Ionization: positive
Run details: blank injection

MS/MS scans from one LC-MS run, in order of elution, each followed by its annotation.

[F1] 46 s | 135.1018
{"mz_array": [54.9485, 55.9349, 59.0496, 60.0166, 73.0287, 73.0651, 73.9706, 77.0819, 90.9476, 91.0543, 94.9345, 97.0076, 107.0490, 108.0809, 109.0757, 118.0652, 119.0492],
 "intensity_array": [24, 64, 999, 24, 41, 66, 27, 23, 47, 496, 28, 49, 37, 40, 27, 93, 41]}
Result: C6H15O3+; most likely C6H14O3 as [M+H]+. No structure assigned. Class: Organooxygen compounds. Confidence 0.96.
Structure candidates for C6H14O3 [M+H]+, most likely first: Diglyme, COCCOCCOC 44% | poly(propylene glycol) macromolecule, CC(O)COC(C)CO 4% | something else 52%
Peaks: 59.0496 C3H7O+ (loss of C3H8O2) | 73.0287 C3H5O2+ (loss of C3H10O) | 73.0651 C4H9O+ (loss of C2H6O2)

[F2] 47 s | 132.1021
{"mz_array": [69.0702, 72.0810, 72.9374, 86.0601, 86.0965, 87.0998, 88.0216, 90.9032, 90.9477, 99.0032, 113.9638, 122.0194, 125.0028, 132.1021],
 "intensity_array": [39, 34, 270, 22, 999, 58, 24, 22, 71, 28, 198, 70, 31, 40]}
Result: C6H14NO2+; most likely C6H13NO2 as [M+H]+. No structure assigned. Class: Carboxylic acids and derivatives. Confidence 0.99.
Structure candidates for C6H13NO2 [M+H]+, most likely first: Leucine, CC(C)CC(N)C(=O)O 23% | Isoleucine, CCC(C)C(N)C(=O)O 12% | Norleucine, CCCCC(N)C(=O)O 5% | something else 60%
Peaks: 86.0965 C5H12N+ (loss of CH2O2) | 132.1021 precursor

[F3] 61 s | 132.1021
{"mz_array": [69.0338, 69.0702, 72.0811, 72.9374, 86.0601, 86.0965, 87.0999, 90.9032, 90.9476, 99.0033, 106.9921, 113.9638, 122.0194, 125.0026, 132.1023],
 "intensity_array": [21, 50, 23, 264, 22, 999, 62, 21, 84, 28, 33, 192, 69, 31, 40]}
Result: C6H14NO2+; most likely C6H13NO2 as [M+H]+. No structure assigned. Class: Carboxylic acids and derivatives. Confidence 0.99.
Structure candidates for C6H13NO2 [M+H]+, most likely first: Leucine, CC(C)CC(N)C(=O)O 23% | Isoleucine, CCC(C)C(N)C(=O)O 12% | Norleucine, CCCCC(N)C(=O)O 5% | something else 60%
Peaks: 69.0702 C5H9+ (loss of CH5NO2) | 86.0965 C5H12N+ (loss of CH2O2) | 132.1023 precursor

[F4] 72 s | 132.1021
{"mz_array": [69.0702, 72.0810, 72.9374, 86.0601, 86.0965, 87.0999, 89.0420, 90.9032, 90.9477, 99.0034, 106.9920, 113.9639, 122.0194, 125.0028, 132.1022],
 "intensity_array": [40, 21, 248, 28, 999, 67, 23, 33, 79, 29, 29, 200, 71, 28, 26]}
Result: C6H14NO2+; most likely C6H13NO2 as [M+H]+. No structure assigned. Class: Carboxylic acids and derivatives. Confidence 0.99.
Structure candidates for C6H13NO2 [M+H]+, most likely first: Leucine, CC(C)CC(N)C(=O)O 23% | Isoleucine, CCC(C)C(N)C(=O)O 12% | Norleucine, CCCCC(N)C(=O)O 5% | something else 60%
Peaks: 86.0965 C5H12N+ (loss of CH2O2) | 132.1022 precursor

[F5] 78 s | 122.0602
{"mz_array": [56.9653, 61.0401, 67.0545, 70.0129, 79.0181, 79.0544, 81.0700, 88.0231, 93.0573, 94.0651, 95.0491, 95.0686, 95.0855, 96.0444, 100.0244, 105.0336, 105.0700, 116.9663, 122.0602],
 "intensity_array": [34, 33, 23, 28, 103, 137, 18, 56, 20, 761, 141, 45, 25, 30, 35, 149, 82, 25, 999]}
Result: The ion is C7H8NO+. Confidence 1.00.
Structure candidates, most likely first: Benzamide, NC(=O)c1ccccc1 as [M+H]+ 15% | Gabaculine, NC1C=CC=C(C(=O)O)C1 as [M+H-H2O]+ 7% | NC=C1C=CC=CC1=O as [M+H]+ 3% | 6-aminocyclohexa-1,3-diene-1-carboxylic acid, NC1CC=CC=C1C(=O)O as [M+H-H2O]+ 3% | something else 72%
Peaks: 79.0181 C5H3O+ (loss of C2H5N) | 79.0544 C6H7+ (loss of HNCO) | 94.0651 C6H8N+ (loss of CO) | 95.0491 C6H7O+ (loss of HCN) | 105.0336 C7H5O+ (loss of NH3) | 122.0602 precursor

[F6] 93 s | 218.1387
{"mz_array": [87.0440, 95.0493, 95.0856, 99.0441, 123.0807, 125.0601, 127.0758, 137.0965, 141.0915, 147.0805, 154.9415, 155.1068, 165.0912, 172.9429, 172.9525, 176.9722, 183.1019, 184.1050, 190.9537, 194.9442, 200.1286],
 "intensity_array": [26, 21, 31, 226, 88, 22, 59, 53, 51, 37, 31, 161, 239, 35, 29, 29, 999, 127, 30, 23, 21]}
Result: The ion is C10H20NO4+. Confidence 1.00.
Peaks: 99.0441 C5H7O2+ (loss of C5H13NO2) | 123.0807 C8H11O+ (loss of C2H9NO3) | 127.0758 C7H11O2+ (loss of C3H9NO2) | 137.0965 C9H13O+ (loss of CH7NO3) | 141.0915 C8H13O2+ (loss of C2H7NO2) | 155.1068 C9H15O2+ (loss of CH5NO2) | 165.0912 C10H13O2+ (loss of 2 H2O + NH3) | 183.1019 C10H15O3+ (loss of H2O + NH3)

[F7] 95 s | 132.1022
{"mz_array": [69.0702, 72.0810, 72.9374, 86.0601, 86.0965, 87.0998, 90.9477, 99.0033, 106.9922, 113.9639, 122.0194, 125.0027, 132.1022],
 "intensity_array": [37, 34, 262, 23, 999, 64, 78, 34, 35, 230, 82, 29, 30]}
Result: C6H14NO2+; most likely C6H13NO2 as [M+H]+. No structure assigned. Class: Carboxylic acids and derivatives. Confidence 0.99.
Structure candidates for C6H13NO2 [M+H]+, most likely first: Leucine, CC(C)CC(N)C(=O)O 23% | Isoleucine, CCC(C)C(N)C(=O)O 12% | Norleucine, CCCCC(N)C(=O)O 5% | something else 60%
Peaks: 86.0965 C5H12N+ (loss of CH2O2) | 132.1022 precursor

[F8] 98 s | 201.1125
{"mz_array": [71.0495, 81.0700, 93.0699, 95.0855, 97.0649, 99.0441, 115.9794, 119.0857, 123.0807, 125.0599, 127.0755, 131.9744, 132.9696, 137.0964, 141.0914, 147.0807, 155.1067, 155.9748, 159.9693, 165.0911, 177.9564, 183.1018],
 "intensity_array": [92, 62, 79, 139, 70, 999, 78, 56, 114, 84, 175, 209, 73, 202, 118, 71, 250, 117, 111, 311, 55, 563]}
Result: The ion is C10H17O4+. Confidence 1.00.
Peaks: 71.0495 C4H7O+ (loss of C6H10O3) | 81.0700 C6H9+ (loss of C4H8O4) | 93.0699 C7H9+ (loss of C3H8O4) | 95.0855 C7H11+ (loss of C3H6O4) | 97.0649 C6H9O+ (loss of C4H8O3) | 99.0441 C5H7O2+ (loss of C5H10O2) | 119.0857 C9H11+ (loss of CH6O4) | 123.0807 C8H11O+ (loss of C2H6O3) | 125.0599 C7H9O2+ (loss of C3H8O2) | 127.0755 C7H11O2+ (loss of C3H6O2) | 137.0964 C9H13O+ (loss of CH2O2 + H2O) | 141.0914 C8H13O2+ (loss of C2H4O2) | 147.0807 C10H11O+ (loss of 3 H2O) | 155.1067 C9H15O2+ (loss of CH2O2) | 165.0911 C10H13O2+ (loss of 2 H2O) | 183.1018 C10H15O3+ (loss of H2O)

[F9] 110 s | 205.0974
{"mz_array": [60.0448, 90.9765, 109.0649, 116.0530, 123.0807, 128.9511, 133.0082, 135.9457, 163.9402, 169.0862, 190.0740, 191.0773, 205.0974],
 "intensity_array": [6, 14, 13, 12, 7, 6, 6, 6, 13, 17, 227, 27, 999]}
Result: C11H13N2O2+; most likely C11H12N2O2 as [M+H]+. No structure assigned. Confidence 0.90.
Peaks: 109.0649 C7H9O+ (loss of C4H4N2O) | 190.0740 C10H10N2O2+• | 205.0974 precursor

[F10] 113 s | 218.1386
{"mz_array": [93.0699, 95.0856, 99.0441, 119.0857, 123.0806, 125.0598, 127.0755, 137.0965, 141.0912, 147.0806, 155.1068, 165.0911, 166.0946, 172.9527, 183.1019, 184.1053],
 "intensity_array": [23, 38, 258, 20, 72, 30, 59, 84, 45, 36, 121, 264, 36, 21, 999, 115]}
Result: C10H20NO4+; most likely C10H16O4 as [M+NH4]+. No structure assigned. Confidence 0.99.
Structure candidates for C10H16O4 [M+NH4]+, most likely first: 6,9-dioxo-decanoic acid, CC(=O)CCC(=O)CCCCC(=O)O 18% | something else 82%
Peaks: 99.0441 C5H7O2+ (loss of C5H13NO2) | 123.0806 C8H11O+ (loss of C2H9NO3) | 127.0755 C7H11O2+ (loss of C3H9NO2) | 137.0965 C9H13O+ (loss of CH7NO3) | 141.0912 C8H13O2+ (loss of C2H7NO2) | 155.1068 C9H15O2+ (loss of CH5NO2) | 165.0911 C10H13O2+ (loss of 2 H2O + NH3) | 183.1019 C10H15O3+ (loss of H2O + NH3)

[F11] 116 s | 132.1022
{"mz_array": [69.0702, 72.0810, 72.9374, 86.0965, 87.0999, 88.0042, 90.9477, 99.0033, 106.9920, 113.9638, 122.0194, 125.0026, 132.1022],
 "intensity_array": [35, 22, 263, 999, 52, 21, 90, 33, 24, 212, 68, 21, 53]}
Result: C6H14NO2+; most likely C6H13NO2 as [M+H]+. No structure assigned. Class: Carboxylic acids and derivatives. Confidence 0.99.
Structure candidates for C6H13NO2 [M+H]+, most likely first: Leucine, CC(C)CC(N)C(=O)O 23% | Isoleucine, CCC(C)C(N)C(=O)O 12% | Norleucine, CCCCC(N)C(=O)O 5% | something else 60%
Peaks: 86.0965 C5H12N+ (loss of CH2O2) | 132.1022 precursor

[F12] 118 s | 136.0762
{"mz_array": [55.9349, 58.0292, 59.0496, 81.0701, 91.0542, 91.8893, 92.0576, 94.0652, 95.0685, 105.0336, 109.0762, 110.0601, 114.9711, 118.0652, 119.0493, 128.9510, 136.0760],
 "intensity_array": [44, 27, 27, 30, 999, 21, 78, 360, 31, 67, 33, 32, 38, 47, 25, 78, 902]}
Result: The ion is C8H10NO+. Confidence 1.00.
Peaks: 91.0542 C7H7+ (loss of CH3NO) | 94.0652 C6H8N+ (loss of C2H2O) | 105.0336 C7H5O+ (loss of CH5N) | 118.0652 C8H8N+ (loss of H2O) | 136.0760 precursor

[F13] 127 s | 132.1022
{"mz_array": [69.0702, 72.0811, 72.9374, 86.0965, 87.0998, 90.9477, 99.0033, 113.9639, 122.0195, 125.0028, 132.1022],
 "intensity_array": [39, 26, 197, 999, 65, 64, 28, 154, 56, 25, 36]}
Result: C6H14NO2+; most likely C6H13NO2 as [M+H]+. No structure assigned. Class: Carboxylic acids and derivatives. Confidence 0.99.
Structure candidates for C6H13NO2 [M+H]+, most likely first: Leucine, CC(C)CC(N)C(=O)O 23% | Isoleucine, CCC(C)C(N)C(=O)O 12% | Norleucine, CCCCC(N)C(=O)O 5% | something else 60%
Peaks: 86.0965 C5H12N+ (loss of CH2O2) | 132.1022 precursor

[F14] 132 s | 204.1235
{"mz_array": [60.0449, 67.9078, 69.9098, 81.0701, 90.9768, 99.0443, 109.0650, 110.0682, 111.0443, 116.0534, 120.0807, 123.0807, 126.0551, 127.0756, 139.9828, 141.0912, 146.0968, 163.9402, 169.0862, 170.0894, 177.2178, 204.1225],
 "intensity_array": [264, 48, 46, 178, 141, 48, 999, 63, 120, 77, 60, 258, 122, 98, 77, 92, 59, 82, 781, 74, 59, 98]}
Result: The ion is C9H18NO4+. Confidence 1.00.
Peaks: 81.0701 C6H9+ (loss of C3H9NO4) | 99.0443 C5H7O2+ (loss of C4H11NO2) | 109.0650 C7H9O+ (loss of C2H9NO3) | 111.0443 C6H7O2+ (loss of C3H11NO2) | 123.0807 C8H11O+ (loss of CH7NO3) | 127.0756 C7H11O2+ (loss of C2H7NO2) | 141.0912 C8H13O2+ (loss of CH5NO2) | 169.0862 C9H13O3+ (loss of H2O + NH3) | 204.1225 precursor

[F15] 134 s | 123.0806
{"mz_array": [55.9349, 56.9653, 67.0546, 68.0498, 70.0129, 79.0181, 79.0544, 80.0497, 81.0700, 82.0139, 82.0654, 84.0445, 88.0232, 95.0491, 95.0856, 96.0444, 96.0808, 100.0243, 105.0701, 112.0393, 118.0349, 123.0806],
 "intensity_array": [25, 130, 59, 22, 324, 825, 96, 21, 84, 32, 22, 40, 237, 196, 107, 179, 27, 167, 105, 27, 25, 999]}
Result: C8H11O+; most likely C8H10O as [M+H]+. No structure assigned. Confidence 0.95.
Peaks: 67.0546 C5H7+ (loss of C3H4O) | 79.0181 C5H3O+ (loss of C3H8) | 79.0544 C6H7+ (loss of C2H4O) | 81.0700 C6H9+ (loss of C2H2O) | 95.0491 C6H7O+ (loss of C2H4) | 95.0856 C7H11+ (loss of CO) | 105.0701 C8H9+ (loss of H2O) | 123.0806 precursor

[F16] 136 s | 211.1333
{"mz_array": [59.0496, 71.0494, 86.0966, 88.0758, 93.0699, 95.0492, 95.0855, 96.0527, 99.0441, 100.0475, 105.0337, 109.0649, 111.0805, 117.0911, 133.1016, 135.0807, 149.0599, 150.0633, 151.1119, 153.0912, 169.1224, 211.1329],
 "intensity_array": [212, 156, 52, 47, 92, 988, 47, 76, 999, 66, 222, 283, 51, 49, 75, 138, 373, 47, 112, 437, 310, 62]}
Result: The ion is C12H19O3+. Confidence 1.00.
Peaks: 59.0496 C3H7O+ (loss of C9H12O2) | 71.0494 C4H7O+ (loss of C8H12O2) | 93.0699 C7H9+ (loss of C5H10O3) | 95.0492 C6H7O+ (loss of C6H12O2) | 95.0855 C7H11+ (loss of C5H8O3) | 99.0441 C5H7O2+ (loss of C7H12O) | 105.0337 C7H5O+ (loss of C5H14O2) | 109.0649 C7H9O+ (loss of C5H10O2) | 111.0805 C7H11O+ (loss of C5H8O2) | 117.0911 C6H13O2+ (loss of C6H6O) | 133.1016 C10H13+ (loss of C2H6O3) | 135.0807 C9H11O+ (loss of C3H8O2) | 149.0599 C9H9O2+ (loss of C3H10O) | 151.1119 C10H15O+ (loss of C2H4O2) | 153.0912 C9H13O2+ (loss of C3H6O) | 169.1224 C10H17O2+ (loss of C2H2O) | 211.1329 precursor

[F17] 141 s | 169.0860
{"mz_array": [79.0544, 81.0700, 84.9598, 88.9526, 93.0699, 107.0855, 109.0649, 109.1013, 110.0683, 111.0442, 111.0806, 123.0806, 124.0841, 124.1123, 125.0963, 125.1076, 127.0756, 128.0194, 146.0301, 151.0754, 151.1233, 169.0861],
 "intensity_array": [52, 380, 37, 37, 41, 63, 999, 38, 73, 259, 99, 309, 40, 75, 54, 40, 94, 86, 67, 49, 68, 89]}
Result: The ion is C9H13O3+. Confidence 1.00.
Peaks: 79.0544 C6H7+ (loss of C3H6O3) | 81.0700 C6H9+ (loss of C3H4O3) | 93.0699 C7H9+ (loss of C2H4O3) | 107.0855 C8H11+ (loss of CH2O3) | 109.0649 C7H9O+ (loss of C2H4O2) | 111.0442 C6H7O2+ (loss of C3H6O) | 111.0806 C7H11O+ (loss of C2H2O2) | 123.0806 C8H11O+ (loss of CH2O2) | 125.0963 C8H13O+ (loss of CO2) | 127.0756 C7H11O2+ (loss of C2H2O) | 151.0754 C9H11O2+ (loss of H2O) | 169.0861 precursor

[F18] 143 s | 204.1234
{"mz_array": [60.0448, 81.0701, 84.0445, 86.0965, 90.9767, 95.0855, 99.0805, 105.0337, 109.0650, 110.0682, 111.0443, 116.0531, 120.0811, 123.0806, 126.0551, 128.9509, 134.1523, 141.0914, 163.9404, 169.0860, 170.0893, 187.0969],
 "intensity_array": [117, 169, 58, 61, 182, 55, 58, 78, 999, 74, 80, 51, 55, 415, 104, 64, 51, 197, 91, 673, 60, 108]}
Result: C9H18NO4+; most likely C9H14O4 as [M+NH4]+. No structure assigned. Confidence 0.94.
Structure candidates for C9H14O4 [M+NH4]+, most likely first: 3-(2,2-dimethyl-5-oxooxolan-3-yl)propanoic acid, CC1(C)OC(=O)CC1CCC(=O)O 6% | 3-hydroxy-5,5-dimethyl-3-(2-oxopropyl)oxolan-2-one, CC(=O)CC1(O)CC(C)(C)OC1=O 4% | something else 90%
Peaks: 81.0701 C6H9+ (loss of C3H9NO4) | 95.0855 C7H11+ (loss of C2H7NO4) | 99.0805 C6H11O+ (loss of C3H7NO3) | 105.0337 C7H5O+ (loss of C2H13NO3) | 109.0650 C7H9O+ (loss of C2H9NO3) | 111.0443 C6H7O2+ (loss of C3H11NO2) | 123.0806 C8H11O+ (loss of CH7NO3) | 141.0914 C8H13O2+ (loss of CH5NO2) | 169.0860 C9H13O3+ (loss of H2O + NH3) | 187.0969 C9H15O4+ (loss of NH3)

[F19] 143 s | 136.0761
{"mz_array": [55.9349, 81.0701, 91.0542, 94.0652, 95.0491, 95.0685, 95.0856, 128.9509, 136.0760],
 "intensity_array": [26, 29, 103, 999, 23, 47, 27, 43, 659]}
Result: The ion is C8H10NO+. Confidence 1.00.
Peaks: 91.0542 C7H7+ (loss of CH3NO) | 94.0652 C6H8N+ (loss of C2H2O) | 136.0760 precursor

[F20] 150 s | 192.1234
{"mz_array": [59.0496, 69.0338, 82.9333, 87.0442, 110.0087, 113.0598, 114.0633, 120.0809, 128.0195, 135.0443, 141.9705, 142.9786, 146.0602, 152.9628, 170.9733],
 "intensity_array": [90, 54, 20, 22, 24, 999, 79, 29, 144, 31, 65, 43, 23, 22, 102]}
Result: C8H18NO4+; most likely C8H14O4 as [M+NH4]+. No structure assigned. Confidence 0.98.
Structure candidates for C8H14O4 [M+NH4]+, most likely first: 2-(2-hydroxyethoxy)ethyl 2-methylprop-2-enoate, C=C(C)C(=O)OCCOCCO 40% | something else 60%
Peaks: 59.0496 C3H7O+ (loss of C5H11NO3) | 69.0338 C4H5O+ (loss of C4H13NO3) | 113.0598 C6H9O2+ (loss of C2H9NO2)

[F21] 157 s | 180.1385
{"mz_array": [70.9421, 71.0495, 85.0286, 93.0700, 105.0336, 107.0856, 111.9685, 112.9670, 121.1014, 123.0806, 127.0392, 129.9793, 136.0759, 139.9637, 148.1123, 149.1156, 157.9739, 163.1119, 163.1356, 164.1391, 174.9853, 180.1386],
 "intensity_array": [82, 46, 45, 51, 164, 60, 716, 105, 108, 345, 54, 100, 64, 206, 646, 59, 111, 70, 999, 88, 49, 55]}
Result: The ion is C11H18NO+. Confidence 0.96.
Peaks: 71.0495 C4H7O+ (loss of C7H11N) | 93.0700 C7H9+ (loss of C4H9NO) | 107.0856 C8H11+ (loss of C3H7NO) | 121.1014 C9H13+ (loss of C2H5NO) | 123.0806 C8H11O+ (loss of C3H7N) | 136.0759 C8H10NO+ (loss of C3H8) | 148.1123 C10H14N+ (loss of CH4O) | 163.1119 C11H15O+ (loss of NH3) | 163.1356 C11H17N+• | 180.1386 precursor

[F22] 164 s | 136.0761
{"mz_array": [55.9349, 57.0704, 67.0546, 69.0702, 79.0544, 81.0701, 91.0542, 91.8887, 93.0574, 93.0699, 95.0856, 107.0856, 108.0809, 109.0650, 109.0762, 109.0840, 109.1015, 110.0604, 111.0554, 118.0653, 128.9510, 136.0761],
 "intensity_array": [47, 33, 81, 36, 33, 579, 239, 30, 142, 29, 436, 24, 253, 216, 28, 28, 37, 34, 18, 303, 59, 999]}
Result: The ion is C8H10NO+. Confidence 1.00.
Peaks: 67.0546 C5H7+ (loss of C3H3NO) | 69.0702 C5H9+ (loss of C3HNO) | 79.0544 C6H7+ (loss of C2H3NO) | 81.0701 C6H9+ (loss of C2HNO) | 91.0542 C7H7+ (loss of CH3NO) | 93.0574 C6H7N+• | 93.0699 C7H9+ (loss of HNCO) | 108.0809 C7H10N+ (loss of CO) | 109.0650 C7H9O+ (loss of HCN) | 110.0604 C6H8NO+ (loss of C2H2) | 118.0653 C8H8N+ (loss of H2O) | 136.0761 precursor

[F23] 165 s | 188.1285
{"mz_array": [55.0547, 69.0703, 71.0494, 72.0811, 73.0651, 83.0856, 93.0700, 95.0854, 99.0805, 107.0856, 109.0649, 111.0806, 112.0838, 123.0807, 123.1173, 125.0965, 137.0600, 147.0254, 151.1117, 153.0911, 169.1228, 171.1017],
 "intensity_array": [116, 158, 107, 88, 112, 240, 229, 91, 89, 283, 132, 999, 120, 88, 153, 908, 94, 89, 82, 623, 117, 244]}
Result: C9H18NO3+; most likely C9H14O3 as [M+NH4]+. No structure assigned. Class: Lactones. Confidence 0.91.
Structure candidates for C9H14O3 [M+NH4]+, most likely first: 5-acetyl-4,4,5-trimethyloxolan-2-one, CC(=O)C1(C)OC(=O)CC1(C)C 6% | 7-acetyl-7-methyloxepan-2-one, CC(=O)C1(C)CCCCC(=O)O1 4% | something else 90%
Peaks: 55.0547 C4H7+ (loss of C5H11NO3) | 69.0703 C5H9+ (loss of C4H9NO3) | 71.0494 C4H7O+ (loss of C5H11NO2) | 73.0651 C4H9O+ (loss of C5H9NO2) | 83.0856 C6H11+ (loss of C3H7NO3) | 93.0700 C7H9+ (loss of C2H9NO3) | 95.0854 C7H11+ (loss of C2H7NO3) | 99.0805 C6H11O+ (loss of C3H7NO2) | 107.0856 C8H11+ (loss of CH7NO3) | 109.0649 C7H9O+ (loss of C2H9NO2) | 111.0806 C7H11O+ (loss of C2H7NO2) | 123.0807 C8H11O+ (loss of CH7NO2) | 125.0965 C8H13O+ (loss of CH5NO2) | 153.0911 C9H13O2+ (loss of H2O + NH3) | 171.1017 C9H15O3+ (loss of NH3)

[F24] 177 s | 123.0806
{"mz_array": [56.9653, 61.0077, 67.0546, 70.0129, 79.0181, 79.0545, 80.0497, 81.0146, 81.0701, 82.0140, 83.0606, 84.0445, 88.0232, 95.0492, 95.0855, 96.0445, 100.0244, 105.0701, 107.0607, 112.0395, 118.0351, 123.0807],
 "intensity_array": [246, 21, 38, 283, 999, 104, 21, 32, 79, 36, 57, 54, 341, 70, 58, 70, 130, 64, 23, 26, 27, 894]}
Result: C8H11O+; most likely C8H10O as [M+H]+. No structure assigned. Confidence 0.98.
Peaks: 79.0181 C5H3O+ (loss of C3H8) | 79.0545 C6H7+ (loss of C2H4O) | 81.0701 C6H9+ (loss of C2H2O) | 95.0492 C6H7O+ (loss of C2H4) | 95.0855 C7H11+ (loss of CO) | 105.0701 C8H9+ (loss of H2O) | 123.0807 precursor

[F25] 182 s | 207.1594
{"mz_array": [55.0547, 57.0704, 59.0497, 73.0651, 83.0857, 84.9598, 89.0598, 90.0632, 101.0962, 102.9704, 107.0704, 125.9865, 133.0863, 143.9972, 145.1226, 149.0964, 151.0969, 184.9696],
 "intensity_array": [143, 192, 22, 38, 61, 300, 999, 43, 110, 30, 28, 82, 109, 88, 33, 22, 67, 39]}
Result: The ion is C10H23O4+. Class: Organooxygen compounds. Confidence 1.00.
Peaks: 55.0547 C4H7+ (loss of C6H16O4) | 57.0704 C4H9+ (loss of C6H14O4) | 83.0857 C6H11+ (loss of C4H12O4) | 89.0598 C4H9O2+ (loss of C6H14O2) | 101.0962 C6H13O+ (loss of C4H10O3) | 133.0863 C6H13O3+ (loss of C4H10O) | 151.0969 C6H15O4+ (loss of C4H8)
